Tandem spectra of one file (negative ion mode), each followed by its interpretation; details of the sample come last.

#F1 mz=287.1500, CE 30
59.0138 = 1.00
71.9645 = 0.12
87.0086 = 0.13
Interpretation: Composition C14H23O6-; not identified further. It comes off at 27.5 min.
Fragment ions: 59.0138 = C2H3O2-; 87.0086 = C3H3O3-

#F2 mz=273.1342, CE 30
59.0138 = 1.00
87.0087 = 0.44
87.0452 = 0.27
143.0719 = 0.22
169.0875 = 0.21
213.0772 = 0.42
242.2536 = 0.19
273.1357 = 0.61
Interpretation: Composition C13H21O6-; not identified further. It comes off at 27.5 min.
Fragment ions: 59.0138 = C2H3O2-; 87.0087 = C3H3O3-; 87.0452 = C4H7O2-; 143.0719 = C7H11O3-; 169.0875 = C9H13O3-; 213.0772 = C10H13O5- loss of C3H8O; 273.1357 = C13H21O6- (precursor)

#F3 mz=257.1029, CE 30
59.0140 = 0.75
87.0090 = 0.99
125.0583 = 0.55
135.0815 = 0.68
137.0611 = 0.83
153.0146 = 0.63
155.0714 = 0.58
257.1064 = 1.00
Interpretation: Composition C12H17O6-; not identified further. It comes off at 27.5 min.
Fragment ions: 59.0140 = C2H3O2-; 87.0090 = C3H3O3-; 135.0815 = C9H11O-; 137.0611 = C8H9O2-; 155.0714 = C8H11O3-

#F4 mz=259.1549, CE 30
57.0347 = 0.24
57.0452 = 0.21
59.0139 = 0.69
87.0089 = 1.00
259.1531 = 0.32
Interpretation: Composition C13H23O5-; not identified further. It comes off at 27.4 min.
Fragment ions: 57.0347 = C3H5O-; 59.0139 = C2H3O2-; 87.0089 = C3H3O3-; 259.1531 = C13H23O5- (precursor)

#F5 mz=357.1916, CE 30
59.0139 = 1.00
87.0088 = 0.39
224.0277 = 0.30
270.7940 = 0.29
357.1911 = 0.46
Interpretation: Composition C18H29O7-; not identified further. It comes off at 27.5 min.
Fragment ions: 59.0139 = C2H3O2-; 87.0088 = C3H3O3-; 357.1911 = C18H29O7- (precursor)

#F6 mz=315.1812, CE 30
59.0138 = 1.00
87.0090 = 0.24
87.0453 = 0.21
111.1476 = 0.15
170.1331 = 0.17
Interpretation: Composition C16H27O6-; not identified further. It comes off at 27.5 min.
Fragment ions: 59.0138 = C2H3O2-; 87.0090 = C3H3O3-; 87.0453 = C4H7O2-

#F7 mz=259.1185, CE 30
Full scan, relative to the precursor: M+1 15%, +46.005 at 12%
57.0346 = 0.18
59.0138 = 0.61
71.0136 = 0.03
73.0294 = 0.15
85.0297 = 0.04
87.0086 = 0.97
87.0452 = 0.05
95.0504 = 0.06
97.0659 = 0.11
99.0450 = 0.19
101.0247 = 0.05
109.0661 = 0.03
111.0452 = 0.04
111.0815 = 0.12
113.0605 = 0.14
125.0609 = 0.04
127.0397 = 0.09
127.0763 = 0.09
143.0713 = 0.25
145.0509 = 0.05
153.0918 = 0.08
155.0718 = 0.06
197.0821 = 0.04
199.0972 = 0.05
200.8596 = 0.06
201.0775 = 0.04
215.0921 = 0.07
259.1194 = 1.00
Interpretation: Composition C12H19O6-; not identified further. It comes off at 27.6 min.
Fragment ions: 57.0346 = C3H5O-; 59.0138 = C2H3O2-; 73.0294 = C3H5O2-; 87.0086 = C3H3O3-; 87.0452 = C4H7O2-; 95.0504 = C6H7O-; 97.0659 = C6H9O-; 99.0450 = C5H7O2-; 101.0247 = C4H5O3-; 111.0452 = C6H7O2-; 111.0815 = C7H11O-; 113.0605 = C6H9O2-; 127.0397 = C6H7O3-; 127.0763 = C7H11O2-; 143.0713 = C7H11O3-; 145.0509 = C6H9O4-; 153.0918 = C9H13O2-; 155.0718 = C8H11O3-; 199.0972 = C10H15O4- loss of C2H4O2; 215.0921 = C10H15O5- loss of C2H4O; 259.1194 = C12H19O6- (precursor)

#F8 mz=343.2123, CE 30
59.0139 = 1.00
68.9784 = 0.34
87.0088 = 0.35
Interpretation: Composition C18H31O6-; not identified further. It comes off at 27.5 min.
Fragment ions: 59.0139 = C2H3O2-; 87.0088 = C3H3O3-

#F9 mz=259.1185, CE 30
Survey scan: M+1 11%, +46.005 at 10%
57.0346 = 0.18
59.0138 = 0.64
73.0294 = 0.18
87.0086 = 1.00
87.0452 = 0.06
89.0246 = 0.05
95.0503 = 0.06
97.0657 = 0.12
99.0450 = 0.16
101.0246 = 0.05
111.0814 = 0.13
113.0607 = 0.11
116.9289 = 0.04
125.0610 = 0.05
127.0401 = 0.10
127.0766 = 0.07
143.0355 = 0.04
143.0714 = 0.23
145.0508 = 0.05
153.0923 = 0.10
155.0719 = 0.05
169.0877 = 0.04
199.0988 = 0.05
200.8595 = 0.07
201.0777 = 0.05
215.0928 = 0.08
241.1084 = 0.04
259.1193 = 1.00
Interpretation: Composition C12H19O6-; not identified further. It comes off at 27.5 min.
Fragment ions: 57.0346 = C3H5O-; 59.0138 = C2H3O2-; 73.0294 = C3H5O2-; 87.0086 = C3H3O3-; 87.0452 = C4H7O2-; 89.0246 = C3H5O3-; 95.0503 = C6H7O-; 97.0657 = C6H9O-; 99.0450 = C5H7O2-; 101.0246 = C4H5O3-; 111.0814 = C7H11O-; 113.0607 = C6H9O2-; 125.0610 = C7H9O2-; 127.0401 = C6H7O3-; 127.0766 = C7H11O2-; 143.0714 = C7H11O3-; 145.0508 = C6H9O4-; 153.0923 = C9H13O2-; 155.0719 = C8H11O3-; 201.0777 = C9H13O5- loss of C3H6O; 215.0928 = C10H15O5- loss of C2H4O; 241.1084 = C12H17O5- loss of H2O; 259.1193 = C12H19O6- (precursor)

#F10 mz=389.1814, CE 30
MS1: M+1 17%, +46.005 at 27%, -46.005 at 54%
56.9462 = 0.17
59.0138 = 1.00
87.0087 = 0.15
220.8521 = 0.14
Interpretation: Composition C18H29O9-; not identified further. It comes off at 27.4 min.
Fragment ions: 59.0138 = C2H3O2-; 87.0087 = C3H3O3-

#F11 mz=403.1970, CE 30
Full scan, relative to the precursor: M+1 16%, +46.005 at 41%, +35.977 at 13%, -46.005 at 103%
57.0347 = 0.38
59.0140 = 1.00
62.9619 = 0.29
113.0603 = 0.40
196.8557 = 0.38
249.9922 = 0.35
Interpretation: Composition C19H31O9-; not identified further. It comes off at 27.5 min.
Fragment ions: 57.0347 = C3H5O-; 59.0140 = C2H3O2-; 113.0603 = C6H9O2-

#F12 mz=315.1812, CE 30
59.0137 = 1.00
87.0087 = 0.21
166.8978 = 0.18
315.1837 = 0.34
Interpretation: Composition C16H27O6-; not identified further. It comes off at 27.4 min.
Fragment ions: 59.0137 = C2H3O2-; 87.0087 = C3H3O3-; 315.1837 = C16H27O6- (precursor)

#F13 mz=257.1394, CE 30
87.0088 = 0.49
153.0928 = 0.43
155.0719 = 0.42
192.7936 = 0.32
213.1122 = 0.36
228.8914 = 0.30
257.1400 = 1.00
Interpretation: Composition C13H21O5-; not identified further. It comes off at 27.5 min.
Fragment ions: 87.0088 = C3H3O3-; 153.0928 = C9H13O2-; 155.0719 = C8H11O3-; 257.1400 = C13H21O5- (precursor)

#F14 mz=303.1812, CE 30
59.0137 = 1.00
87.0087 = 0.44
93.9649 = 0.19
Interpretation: Composition C15H27O6-; not identified further. It comes off at 27.5 min.
Fragment ions: 59.0137 = C2H3O2-; 87.0087 = C3H3O3-

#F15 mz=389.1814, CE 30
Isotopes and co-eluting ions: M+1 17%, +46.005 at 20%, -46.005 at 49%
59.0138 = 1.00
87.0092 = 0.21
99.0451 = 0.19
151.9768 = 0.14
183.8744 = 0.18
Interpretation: Composition C18H29O9-; not identified further. It comes off at 27.5 min.
Fragment ions: 59.0138 = C2H3O2-; 87.0092 = C3H3O3-; 99.0451 = C5H7O2-

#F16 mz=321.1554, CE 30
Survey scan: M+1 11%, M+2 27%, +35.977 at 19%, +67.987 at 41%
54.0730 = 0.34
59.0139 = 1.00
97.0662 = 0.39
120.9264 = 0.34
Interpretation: Composition C14H25O8-; not identified further. It comes off at 27.6 min.
Fragment ions: 59.0139 = C2H3O2-; 97.0662 = C6H9O-

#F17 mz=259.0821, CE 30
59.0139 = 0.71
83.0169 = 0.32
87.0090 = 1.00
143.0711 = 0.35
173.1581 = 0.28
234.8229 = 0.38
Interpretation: Composition C11H15O7-; not identified further. It comes off at 27.4 min.
Fragment ions: 59.0139 = C2H3O2-; 87.0090 = C3H3O3-; 143.0711 = C7H11O3-

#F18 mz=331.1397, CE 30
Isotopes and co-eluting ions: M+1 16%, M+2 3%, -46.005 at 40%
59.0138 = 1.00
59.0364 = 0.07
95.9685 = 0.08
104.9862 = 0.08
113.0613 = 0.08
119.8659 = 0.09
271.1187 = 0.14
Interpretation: Composition C15H23O8-; not identified further. It comes off at 27.6 min.
Fragment ions: 59.0138 = C2H3O2-; 113.0613 = C6H9O2-; 271.1187 = C13H19O6- loss of C2H4O2

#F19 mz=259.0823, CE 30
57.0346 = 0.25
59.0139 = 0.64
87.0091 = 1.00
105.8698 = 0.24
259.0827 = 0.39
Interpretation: Composition C11H15O7-; not identified further. It comes off at 27.5 min.
Fragment ions: 57.0346 = C3H5O-; 59.0139 = C2H3O2-; 87.0091 = C3H3O3-; 259.0827 = C11H15O7- (precursor)
Ranked candidates for C11H16O7 [M-H]-: CC(=O)C1(O)OC(C)C(O)(C(C)=O)C1(O)C(C)=O: 0.26; CC(=O)OC1C(C)OC(O)(C(C)=O)C1(O)C(C)=O: 0.09; CC(=CC=O)COC1OC(CO)C(O)C(=O)C1O (in silico): 0.03; none of these: 0.62

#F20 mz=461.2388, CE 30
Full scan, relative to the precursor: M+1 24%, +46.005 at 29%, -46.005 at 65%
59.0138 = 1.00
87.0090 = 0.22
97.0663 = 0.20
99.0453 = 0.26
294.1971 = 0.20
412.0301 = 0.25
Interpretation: Composition C22H37O10-; not identified further. It comes off at 27.4 min.
Fragment ions: 59.0138 = C2H3O2-; 87.0090 = C3H3O3-; 97.0663 = C6H9O-; 99.0453 = C5H7O2-

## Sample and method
Sample origin: Caenorhabditis elegans
MS platform: Thermo Orbitrap ID-X Tribrid
Material: whole worms (day 1 adults)
Time: day 1 adult
Genotype: wild type
Method: negative mode lipidomics, C18
Medium: NGM plates with OP50, 51 mM NaCl
Sample: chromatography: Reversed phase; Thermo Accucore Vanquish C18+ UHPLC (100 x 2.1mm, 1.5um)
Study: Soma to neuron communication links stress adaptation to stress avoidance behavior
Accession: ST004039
